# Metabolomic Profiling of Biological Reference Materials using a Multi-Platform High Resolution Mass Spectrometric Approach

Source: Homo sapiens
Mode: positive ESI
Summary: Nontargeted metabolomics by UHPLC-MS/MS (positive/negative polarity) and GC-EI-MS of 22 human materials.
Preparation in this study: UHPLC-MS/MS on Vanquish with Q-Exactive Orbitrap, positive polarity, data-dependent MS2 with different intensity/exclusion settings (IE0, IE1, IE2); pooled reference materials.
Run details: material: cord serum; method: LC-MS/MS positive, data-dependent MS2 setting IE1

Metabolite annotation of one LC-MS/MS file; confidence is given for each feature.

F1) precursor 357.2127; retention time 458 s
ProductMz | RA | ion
129.1022 | 100 | C6H13N2O+
357.2128 | 81 | C16H29N4O5+ (precursor)
240.1342 | 77 | C11H18N3O3+
258.1445 | 28 | C11H20N3O4+ (C5H9NO lost)
222.1234 | 17 | C11H16N3O2+
84.0807 | 11 | C5H10N+
223.1070 | 7 | C11H15N2O3+
72.0808 | 6 | C4H10N+
339.2024 | 4 | C16H27N4O4+ (H2O lost)
84.0446 | 4 | C4H6NO+
246.1814 | 4 | 
139.0865 | 3 | 
240.1591 | 3 | 
Call: Composition C16H29N4O5+; not identified further. (p = 0.97).
Structure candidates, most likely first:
Glu-Lys-Val, CC(C)C(NC(=O)C(CCCCN)NC(=O)C(N)CCC(=O)O)C(=O)O as [M+H-H2O]+, p=17%
CC(C)C(NC(=O)C(CCCCN)NC(=O)C1CCC(=O)N1)C(=O)O as [M+H]+ (in silico), p=11%
other, p=72%

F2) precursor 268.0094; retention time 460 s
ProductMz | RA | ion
222.0039 | 100 | C10H8NOS2+ (CH2O2 lost)
250.9828 | 33 | C11H7O3S2+ (NH3 lost)
208.9725 | 16 | C9H5O2S2+ (C2H5NO lost)
268.0076 | 15 | C11H10NO3S2+ (precursor)
232.9727 | 12 | 
141.0880 | 7 | 
196.0637 | 6 | 
227.1019 | 6 | 
136.0616 | 4 | 
116.0704 | 4 | 
128.0709 | 4 | 
208.0629 | 3 | 
56.0498 | 3 | 
Call: C11H10NO3S2+ fits the precursor and fragments; [M+H]+ of C11H9NO3S2. Structure not assigned.

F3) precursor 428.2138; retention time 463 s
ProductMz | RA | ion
147.0764 | 100 | C5H11N2O3+
218.1135 | 54 | C8H16N3O4+
130.0497 | 32 | C5H8NO3+
201.0868 | 24 | C8H13N2O4+
183.1129 | 12 | C9H15N2O2+
101.0711 | 6 | C4H9N2O+
184.0608 | 6 | 
200.1028 | 6 | C8H14N3O3+
282.1441 | 6 | C13H20N3O4+
89.0709 | 5 | C3H9N2O+
102.0548 | 4 | 
84.0443 | 4 | 
211.1074 | 3 | 
Call: C18H30N5O7+; most likely C18H29N5O7 as [M+H]+. No structure assigned. (p = 1.00).
Structure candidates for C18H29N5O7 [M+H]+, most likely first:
CC(NC(=O)C(NC(=O)C1CCC(=O)N1)C(C)C)C(=O)NC(CCC(N)=O)C(=O)O (in silico), p=14%
other, p=86%

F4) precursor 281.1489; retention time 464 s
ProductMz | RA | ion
136.0757 | 100 | C8H10NO+
130.0499 | 34 | 
120.0807 | 19 | C8H10N+
147.0766 | 10 | 
281.1503 | 9 | C14H21N2O4+ (precursor)
107.0492 | 7 | 
129.0656 | 6 | 
271.0125 | 6 | 
152.0705 | 5 | 
235.1456 | 4 | 
118.0864 | 3 | C5H12NO2+
72.0808 | 3 | 
Call: Level 3: C14H20N2O4 | [M+H]+ | Tyrosyl-Valine or isomer | CC(C)C(NC(=O)C(N)Cc1ccc(O)cc1)C(=O)O

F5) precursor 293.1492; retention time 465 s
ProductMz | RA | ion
293.1495 | 100 | C15H21N2O4+ (precursor)
234.0759 | 49 | C12H12NO4+ (C3H9N lost)
148.0392 | 37 | C8H6NO2+
60.0809 | 15 | C3H10N+
174.0553 | 7 | C10H8NO2+
216.0653 | 4 | C12H10NO3+ (C3H11NO lost)
70.0650 | 2 | C4H8N+
188.0702 | 2 | C11H10NO2+
51.0629 | 2 | 
55.9230 | 2 | 
Call: Tentative composition C15H21N2O4+. (p = 0.88).
Structure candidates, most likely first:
C[N+](C)(C)CC(O)CC(=O)Oc1ccc2c(c1)CC(=O)N2 as [M]+ (in silico), p=14%
CCCNC(c1ccc2[nH]c(=O)oc2c1)C1COCCO1 as [M+H]+, p=4%
other, p=82%

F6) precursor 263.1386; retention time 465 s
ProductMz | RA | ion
263.1386 | 100 | C14H19N2O3+ (precursor)
204.0654 | 69 | C11H10NO3+ (C3H9N lost)
60.0810 | 37 | C3H10N+
176.0703 | 16 | C10H10NO2+ (C4H9NO lost)
186.0548 | 9 | C11H8NO2+ (C3H11NO lost)
158.0596 | 6 | C10H8NO+
118.0322 | 6 | 
132.0444 | 3 | C8H6NO+
143.0449 | 2 | 
Call: Composition C14H19N2O3+; not identified further. (p = 0.99)

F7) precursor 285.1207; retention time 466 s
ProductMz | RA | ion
198.0525 | 100 | C10H9NNaO2+ (C4H9NO lost)
285.1204 | 75 | C14H18N2NaO3+ (precursor)
86.0964 | 72 | C5H12N+
226.0475 | 17 | C11H9NNaO3+ (C3H9N lost)
Call: Composition C14H18N2NaO3+; not identified further. Another ion of the same compound would help confirm this. (p = 0.97)

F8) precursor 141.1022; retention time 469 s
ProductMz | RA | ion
99.0917 | 100 | C5H11N2+ (C2H2O lost)
141.1022 | 16 | C7H13N2O+ (precursor)
82.0651 | 14 | C5H8N+ (C2H5NO lost)
100.0242 | 9 | 
136.0005 | 6 | 
116.9722 | 6 | 
117.9903 | 6 | 
100.0757 | 6 | C5H10NO+ (C2H3N lost)
115.0060 | 5 | 
118.9674 | 4 | 
58.9537 | 3 | 
Call: Composition C7H13N2O+; not identified further. May be an in-source fragment. (p = 1.00)
